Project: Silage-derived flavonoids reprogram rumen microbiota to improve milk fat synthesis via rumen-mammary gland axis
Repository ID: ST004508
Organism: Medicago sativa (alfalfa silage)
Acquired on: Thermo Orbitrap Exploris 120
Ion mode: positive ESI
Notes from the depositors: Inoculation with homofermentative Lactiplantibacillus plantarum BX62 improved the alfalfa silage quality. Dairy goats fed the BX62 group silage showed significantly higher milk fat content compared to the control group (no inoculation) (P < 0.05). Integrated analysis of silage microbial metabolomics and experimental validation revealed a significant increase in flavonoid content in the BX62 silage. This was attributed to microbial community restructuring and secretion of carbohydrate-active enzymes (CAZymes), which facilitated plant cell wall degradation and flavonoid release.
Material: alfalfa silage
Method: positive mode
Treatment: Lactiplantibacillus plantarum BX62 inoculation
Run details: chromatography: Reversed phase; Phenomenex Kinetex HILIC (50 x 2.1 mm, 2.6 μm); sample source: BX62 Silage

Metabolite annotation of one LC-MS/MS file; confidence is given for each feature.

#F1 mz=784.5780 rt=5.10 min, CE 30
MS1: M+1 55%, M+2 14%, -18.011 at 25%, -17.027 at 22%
309.2791:100[C20H37O2+] 89.0597:14[C4H9O2+] 133.0862:11[C6H13O3+] 310.2826:11 784.5791:4[precursor] 177.1123:3 184.0735:2 353.3054:2 87.0440:2
-> Ion C40H82NO13+, likely [M+NH4]+ of C40H78O13; structure open. (p = 0.98).
Ranked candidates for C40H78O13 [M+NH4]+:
  CCCCCCCCC=CCCCCCCCC(=O)OCCOCCOCCOCCOCCOCCOCCOCCOCCOCCOCCO (in silico), p=20%
  something else, p=80%

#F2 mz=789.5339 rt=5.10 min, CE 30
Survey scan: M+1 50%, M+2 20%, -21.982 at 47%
789.5338:100[precursor] 117.0910:1[C6H13O2+] 507.2809:1[C24H43O11+] 87.0439:1[C4H7O2+] 89.0598:1[C4H9O2+] 115.0753:1[C6H11O2+] 102.1276:1
-> Ion C40H78NaO13+, likely [M+Na]+ of C40H78O13; structure open. This ion alone may not settle the call. (p = 0.91)

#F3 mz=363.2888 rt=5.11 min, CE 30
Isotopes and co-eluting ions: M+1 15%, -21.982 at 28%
219.1745:100[C15H23O+] 275.2009:43[C18H27O2+ loss of C5H12O] 363.2872:20[precursor] 71.0856:13[C5H11+] 107.0858:12[C8H11+] 81.0699:12[C6H9+] 119.0856:11[C9H11+] 57.0335:11[C3H5O+] 95.0854:11[C7H11+] 133.1011:10[C10H13+] 93.0699:10[C7H9+] 121.1011:9[C9H13+] 220.1780:9 149.0960:9[C10H13O+] 105.0698:8[C8H9+] 257.1899:8 109.1011:7[C8H13+] 147.1169:7[C11H15+] 159.1172:7[C12H15+] 145.1012:7[C11H13+] 203.1434:7[C14H19O+] 131.0857:6[C10H11+] 201.1644:6[C15H21+] 79.0543:6[C6H7+] 83.0856:6[C6H11+] 135.1168:6[C10H15+] 185.1324:6[C14H17+] 97.1011:5[C7H13+]
-> Ion formula probably C23H39O3+. This ion alone may not settle the call. (p = 0.76)

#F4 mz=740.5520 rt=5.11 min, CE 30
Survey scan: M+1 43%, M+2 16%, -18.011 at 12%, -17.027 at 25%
309.2790:100[C20H37O2+] 89.0597:13[C4H9O2+] 310.2824:12 133.0861:10[C6H13O3+] 740.5540:4[precursor] 177.1123:3 723.5243:3 353.3047:2
-> Ion C38H78NO12+, likely [M+NH4]+ of C38H74O12; structure open. Class: Fatty Acyls. (p = 1.00).
Ranked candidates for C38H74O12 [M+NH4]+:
  CCCCCCCCC=CCCCCCCCC(=O)OCCOCCOCCOCCOCCOCCOCCOCCOCCOCCO (in silico), p=22%
  something else, p=78%

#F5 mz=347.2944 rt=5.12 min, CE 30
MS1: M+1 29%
347.2953:100[precursor] 71.0856:55[C5H11+] 277.2165:51[C18H29O2+ loss of C5H10] 135.1171:48[C10H15+] 149.1326:34[C11H17+] 121.1012:32[C9H13+] 107.0855:24[C8H11+] 93.0700:24[C7H9+] 81.0699:21[C6H9+] 95.0856:20[C7H11+] 109.1011:15[C8H13+] 259.2059:15[C18H27O+ loss of C5H12O] 163.1485:14[C12H19+] 177.1278:10[C12H17O+] 79.0544:10[C6H7+] 67.0544:10[C5H7+] 161.1329:9[C12H17+] 147.1173:8[C11H15+] 69.0701:8[C5H9+] 135.0806:7[C9H11O+] 133.1012:7[C10H13+] 119.0856:6[C9H11+] 241.1949:6 175.1488:6[C13H19+] 278.2204:5 83.0857:5[C6H11+] 123.1170:5[C9H15+] 195.1387:4[C12H19O2+]
-> Composition C23H39O2+; not identified further. (p = 0.98)

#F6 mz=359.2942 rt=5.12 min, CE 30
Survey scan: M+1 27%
359.2949:100[precursor] 83.0856:71[C6H11+] 55.0543:67[C4H7+] 277.2167:26[C18H29O2+ loss of C6H10] 95.0856:17[C7H11+] 135.1168:16[C10H15+] 105.0699:16[C8H9+] 133.1013:16[C10H13+] 81.0699:15[C6H9+] 147.1170:14[C11H15+] 121.1013:14[C9H13+] 107.0856:14[C8H11+] 119.0857:13[C9H11+] 109.1013:12[C8H13+] 93.0699:12[C7H9+] 161.1326:11[C12H17+] 149.1330:9[C11H17+] 67.0542:9[C5H7+] 175.1482:8[C13H19+] 79.0544:7[C6H7+] 69.0698:7[C5H9+] 275.2006:6[C18H27O2+ loss of C6H12] 189.1629:6[C14H21+] 203.1801:5[C15H23+] 123.1169:5[C9H15+] 131.0857:5[C10H11+] 91.0546:4[C7H7+] 303.2314:4[C20H31O2+ loss of C4H8]
-> Composition C24H39O2+; not identified further. (p = 0.99)

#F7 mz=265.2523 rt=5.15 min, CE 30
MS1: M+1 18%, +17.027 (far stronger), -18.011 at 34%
265.2528:100[precursor] 83.0856:37[C6H11+] 97.1012:35[C7H13+] 69.0700:34[C5H9+] 247.2424:32[C18H31+ loss of H2O] 95.0856:28[C7H11+] 81.0699:24[C6H9+] 135.1170:21[C10H15+] 109.1012:17[C8H13+] 121.1013:16[C9H13+] 111.1169:15[C8H15+] 57.0699:14[C4H9+] 55.0544:14[C4H7+] 149.1327:13[C11H17+] 67.0543:10[C5H7+] 71.0856:8[C5H11+] 123.1170:8[C9H15+] 111.0805:8[C7H11O+] 163.1482:6[C12H19+] 93.0699:6[C7H9+] 107.0857:6[C8H11+] 97.0649:6[C6H9O+] 137.1325:5[C10H17+] 151.1481:5[C11H19+] 85.1013:5[C6H13+] 165.1638:4[C12H21+] 177.1636:4[C13H21+ loss of C5H12O] 99.0803:3[C6H11O+]
-> Composition C18H33O+; not identified further. Class: Fatty Acyls. (p = 1.00)

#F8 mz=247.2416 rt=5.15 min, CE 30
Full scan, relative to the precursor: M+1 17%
247.2422:100[precursor] 135.1169:42[C10H15+] 121.1012:32[C9H13+] 149.1326:27[C11H17+ loss of C7H14] 95.0855:21[C7H11+] 81.0699:18[C6H9+] 107.0856:17[C8H11+] 93.0699:16[C7H9+] 163.1482:15[C12H19+ loss of C6H12] 109.1012:11[C8H13+] 67.0543:10[C5H7+] 177.1639:8[C13H21+ loss of C5H10] 83.0856:8[C6H11+] 69.0700:7[C5H9+] 79.0542:7[C6H7+] 191.1795:7[C14H23+ loss of C4H8] 123.1169:6[C9H15+] 57.0699:5[C4H9+] 97.1012:4[C7H13+] 165.1641:4[C12H21+ loss of C6H10] 151.1484:4[C11H19+ loss of C7H12] 55.0544:4[C4H7+] 137.1324:3[C10H17+] 205.1951:3[C15H25+ loss of C3H6] 71.0856:3[C5H11+] 136.1204:2 122.1046:1 111.1170:1
-> Composition C18H31+; not identified further. (p = 1.00)

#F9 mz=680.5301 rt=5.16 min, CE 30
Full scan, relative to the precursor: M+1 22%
309.2791:100[C20H37O2+] 680.5259:43[precursor] 310.2826:21 119.0856:17[C9H11+] 89.0597:10 608.2595:9 133.0862:8 635.4722:5[C34H67O10+ loss of C2H7N] 177.1118:3 81.0699:2 95.0855:2 548.2391:2 580.2622:2
-> Ion C36H74NO10+, likely [M+NH4]+ of C36H70O10; structure open. (p = 0.96).
Ranked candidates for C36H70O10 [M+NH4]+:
  CCCCCCCCC=CCCCCCCCC(=O)OCCOCCOCCOCCOCCOCCOCCOCCOCC (in silico), p=20%
  something else, p=80%

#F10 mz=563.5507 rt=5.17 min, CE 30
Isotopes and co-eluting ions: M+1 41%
282.2793:100[C18H36NO+] 265.2527:15[C18H33O+] 247.2420:14[C18H31+] 309.2794:13[C20H37O2+] 97.1011:11[C7H13+] 83.0854:10[C6H11+] 69.0700:9[C5H9+] 283.2832:9 95.0856:8[C7H11+] 135.1168:6[C10H15+] 111.1170:5[C8H15+] 81.0700:5[C6H9+] 121.1012:5[C9H13+] 71.0856:5[C5H11+] 100.0758:4[C5H10NO+] 109.1012:4[C8H13+] 114.0918:4[C6H12NO+] 128.1070:4[C7H14NO+] 149.1319:4 163.1485:3 125.0957:3 142.1228:3 111.0804:3 67.0542:2 85.1013:2 125.1322:2 107.0854:2 123.1165:2
-> Composition C36H71N2O2+; not identified further. Class: Fatty Acyls. (p = 1.00)

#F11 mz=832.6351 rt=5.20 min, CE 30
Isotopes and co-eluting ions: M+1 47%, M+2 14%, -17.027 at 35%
89.0596:100[C4H9O2+] 133.0860:71[C6H13O3+] 832.6391:35[precursor] 177.1120:24[C8H17O4+] 87.0440:16[C4H7O2+] 117.0911:15[C6H13O2+] 815.6121:14[C42H87O14+ loss of NH3] 313.3105:9[C20H41O2+] 97.1011:7[C7H13+] 221.1387:6[C10H21O5+] 357.3365:5[C22H45O3+] 111.1168:5[C8H15+] 175.0961:4[C8H15O4+] 816.6093:4 131.0704:3 269.2835:3 161.1178:3 265.1649:3 309.1900:3 591.3569:2 134.0893:2 90.0631:2
-> Ion C42H90NO14+, likely [M+NH4]+ of C42H86O14; structure open. Class: Organooxygen compounds. (p = 0.95).
Ranked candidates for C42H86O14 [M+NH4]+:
  CCCCCCCCCCCCCCCCOCCOCCOCCOCCOCCOCCOCCOCCOCCOCCOCCOCCOCCO, p=30%
  something else, p=70%

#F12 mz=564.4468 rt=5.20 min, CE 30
309.2789:100[C20H37O2+] 282.2793:30[C18H36NO+] 310.2828:11 89.0596:6 97.1012:6[C7H13+] 283.2829:6 83.0855:5[C6H11+] 247.2427:5[C18H31+] 69.0701:5[C5H9+] 265.2529:4[C18H33O+] 81.0700:4 135.1168:3 95.0855:3 133.0861:3 109.1013:3 121.1011:3 114.0913:2 111.1169:2 547.4208:2 149.1325:2
-> Composition C30H62NO8+; not identified further. Class: Fatty Acyls. (p = 0.99)

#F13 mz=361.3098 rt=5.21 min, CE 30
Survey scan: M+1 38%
361.3109:100[precursor] 135.1169:43[C10H15+] 149.1326:36[C11H17+] 121.1013:34[C9H13+] 277.2162:29[C18H29O2+ loss of C6H12] 93.0699:27[C7H9+] 95.0856:24[C7H11+] 83.0856:22[C6H11+] 81.0700:22[C6H9+] 107.0856:21[C8H11+] 123.0477:21 55.0543:18[C4H7+] 163.1482:15[C12H19+] 259.2057:15[C18H27O+] 105.0370:14 67.0543:13[C5H7+] 109.1011:13[C8H13+] 79.0542:10[C6H7+] 57.0700:8[C4H9+] 133.1015:8[C10H13+] 123.1166:7[C9H15+] 147.1172:7[C11H15+] 161.1322:7[C12H17+] 241.1949:7 119.0857:6[C9H11+] 69.0700:6[C5H9+] 105.0701:5[C8H9+] 279.2323:4[C18H31O2+ loss of C6H10]
-> Composition C24H41O2+; not identified further. (p = 0.99)

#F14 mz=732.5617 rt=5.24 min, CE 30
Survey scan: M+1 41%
552.4988:100[C34H66NO4+] 570.5092:55[C34H68NO5+] 280.2637:33[C18H34NO+] 262.2532:31[C18H32N+] 553.5023:25 534.4882:20[C34H64NO3+] 298.2741:16[C18H36NO2+] 575.5029:12[C37H67O4+] 571.5119:12 95.0854:8[C7H11+] 272.2585:7[C16H34NO2+] 245.2265:5[C18H29+] 81.0700:5[C6H9+] 263.2379:5[C18H31O+] 593.2754:5 133.1012:4[C10H13+] 535.4933:4 119.0856:4[C9H11+] 516.4794:4 576.5057:4 281.2673:4 673.3738:3 83.0855:3 121.1011:3 109.1012:3 250.2548:3 533.2540:3 314.2704:3
-> Ion C40H78NO10+, likely [M+H]+ of C40H77NO10; structure open. Class: Sphingolipids. (p = 0.96)

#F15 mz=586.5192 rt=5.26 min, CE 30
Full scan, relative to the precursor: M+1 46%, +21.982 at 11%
306.2793:100[C20H36NO+] 324.2899:28[C20H38NO2+] 62.0600:13[C2H8NO+] 307.2845:11 81.0699:6[C6H9+] 95.0855:5[C7H11+] 121.1012:4[C9H13+] 109.1013:4[C8H13+] 107.0856:4 119.0854:4 145.1013:4 133.1014:3 93.0698:3 67.0542:3 69.0699:3 105.0698:3 325.2922:3 147.1176:2 308.2956:2 159.1173:2 135.1171:2 123.1172:2
-> Ion C38H68NO3+, likely [M+H]+ of C38H67NO3; structure open. Class: Fatty Acyls. (p = 0.90).
Ranked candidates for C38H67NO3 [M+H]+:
  CCCCCC=CCC=CCCCCCCCC(=O)NCCOC(=O)CCCCCCCC=CCC=CCCCCC (in silico), p=17%
  CCCCCC=CCC=CCCCCCCCC(=O)N(CCO)C(=O)CCCCCCCC=CCC=CCCCCC, p=14%
  something else, p=69%

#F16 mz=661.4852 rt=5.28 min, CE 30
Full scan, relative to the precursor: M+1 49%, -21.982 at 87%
661.4827:100[precursor] 331.2635:4[C22H35O2+] 95.0856:1[C7H11+] 179.1434:1[C12H19O+] 601.3206:1 81.0701:1[C6H9+] 592.2678:1 109.1013:1[C8H13+] 313.2751:1 121.1008:1[C9H13+] 93.0696:1[C7H9+] 303.2664:1 107.0851:1[C8H11+] 332.2649:1 135.1161:1[C10H15+]
-> Ion C34H70NaO10+, likely [M+Na]+ of C34H70O10; structure open. Class: Organooxygen compounds. This ion alone may not settle the call. (p = 0.91)

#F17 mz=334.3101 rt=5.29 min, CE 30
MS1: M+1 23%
317.2839:100[C22H37O+ loss of NH3] 334.3104:94[precursor] 95.0855:76[C7H11+] 81.0699:63[C6H9+] 109.1011:52[C8H13+] 123.1169:37[C9H15+] 67.0543:32[C5H7+] 121.1012:23[C9H13+] 135.1167:20[C10H15+] 137.1325:20[C10H17+] 83.0855:17[C6H11+] 107.0855:16[C8H11+] 149.1321:15[C11H17+] 318.2863:14 72.0808:14[C4H10N+] 69.0699:13[C5H9+] 93.0698:13[C7H9+] 299.2727:10[C22H35+ loss of H2O + NH3] 97.1009:10[C7H13+] 163.1488:9[C12H19+] 55.0542:9[C4H7+] 57.0700:9[C4H9+] 133.1014:8[C10H13+] 161.1324:8[C12H17+] 151.1484:8[C11H19+] 261.2232:7 119.0853:6[C9H11+] 159.1168:6[C12H15+]
-> Composition C22H40NO+; not identified further. Class: Fatty Acyls. (p = 1.00)

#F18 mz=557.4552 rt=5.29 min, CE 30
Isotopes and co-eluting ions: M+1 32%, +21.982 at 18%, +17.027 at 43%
557.4534:100[precursor] 81.0699:71[C6H9+] 95.0855:69[C7H11+] 109.1013:50[C8H13+] 256.2636:35 67.0543:34[C5H7+] 283.2634:28[C18H35O2+] 279.2319:26[C18H31O2+] 69.0700:26[C5H9+] 123.1170:26[C9H15+] 121.1011:25[C9H13+] 262.2534:24 300.2898:23 93.0700:22[C7H9+] 277.2158:21[C18H29O2+] 149.1326:21[C11H17+] 135.1170:20[C10H15+] 107.0856:20[C8H11+] 133.1014:20[C10H13+] 119.0853:19[C9H11+] 147.1169:18[C11H15+] 97.1012:17[C7H13+] 538.4971:17 83.0857:16[C6H11+] 60.0444:16 275.2004:14[C18H27O2+] 159.1171:13[C12H15+] 161.1328:13[C12H17+]
-> Composition C36H61O4+; not identified further. Class: Fatty Acyls. (p = 1.00)

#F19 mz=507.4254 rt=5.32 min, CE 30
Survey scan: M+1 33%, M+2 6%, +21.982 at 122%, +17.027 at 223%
89.0596:100 133.0860:45 71.0855:26[C5H11+] 57.0699:24[C4H9+] 85.1011:19[C6H13+] 177.1121:12 283.1751:7[C12H27O7+] 73.0648:5[C4H9O+] 97.1011:5[C7H13+] 507.4239:5[precursor] 69.0699:5[C5H9+] 83.0855:4 463.3983:3 239.1492:3 111.1166:3 117.0912:3 87.0441:3 90.0632:2 99.1166:2
-> Composition C28H59O7+; not identified further. Class: Organooxygen compounds. (p = 0.96)

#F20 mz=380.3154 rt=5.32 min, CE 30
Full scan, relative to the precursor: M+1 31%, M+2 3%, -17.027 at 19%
72.0808:100[C4H10N+] 118.0862:93[C5H12NO2+] 334.3108:10[C22H40NO+ loss of CH2O2] 81.0698:8[C6H9+] 95.0855:7[C7H11+] 109.1013:5[C8H13+] 55.0543:4[C4H7+] 67.0544:4[C5H7+] 245.2260:4 93.0701:3 263.2368:3 123.1169:3 121.1011:3 69.0700:3 83.0855:3 107.0855:3 135.1167:3 105.0699:2 133.1011:2 119.0876:2 277.2161:2 73.0840:2
-> Ion C23H42NO3+, likely [M+H]+ of C23H41NO3; structure open. Class: Carboxylic acids and derivatives. (p = 0.96)

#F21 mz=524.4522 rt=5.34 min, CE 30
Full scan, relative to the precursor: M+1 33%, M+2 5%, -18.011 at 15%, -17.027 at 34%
89.0597:100 133.0860:53 507.4255:42[C28H59O7+ loss of NH3] 71.0855:26[C5H11+] 57.0699:19[C4H9+] 283.1752:17[C12H27O7+] 85.1012:16[C6H13+] 177.1122:16 508.4287:8 97.1011:8[C7H13+] 313.3105:7 83.0856:5[C6H11+] 73.0648:5[C4H9O+] 95.0855:4[C7H11+] 69.0700:4 87.0440:4 111.1166:3 81.0698:3 60.0443:3 357.3352:3 109.1013:3 239.1492:2 195.1221:2 117.0909:2 134.0893:2 72.0808:2 90.0631:2 99.1169:2
-> Ion C28H62NO7+, likely [M+NH4]+ of C28H58O7; structure open. Class: Organooxygen compounds. (p = 0.99).
Ranked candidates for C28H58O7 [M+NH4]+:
  CCCCCCCCCCCCCCCCOCCOCCOCCOCCOCCOCCO, p=49%
  something else, p=51%

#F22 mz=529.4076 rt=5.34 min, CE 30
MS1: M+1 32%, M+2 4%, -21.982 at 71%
529.4072:100[precursor] 81.0699:1[C6H9+] 95.0855:1[C7H11+] 58.9357:1 121.1012:1[C9H13+] 109.1012:1[C8H13+] 228.2320:1 67.0542:1[C5H7+] 248.2369:1 69.0699:1[C5H9+] 93.0699:1[C7H9+] 256.2634:1 107.0855:1[C8H11+] 147.1172:1[C11H15+]
-> Ion C28H58NaO7+, likely [M+Na]+ of C28H58O7; structure open. Class: Organooxygen compounds. This ion alone may not settle the call. (p = 0.92)
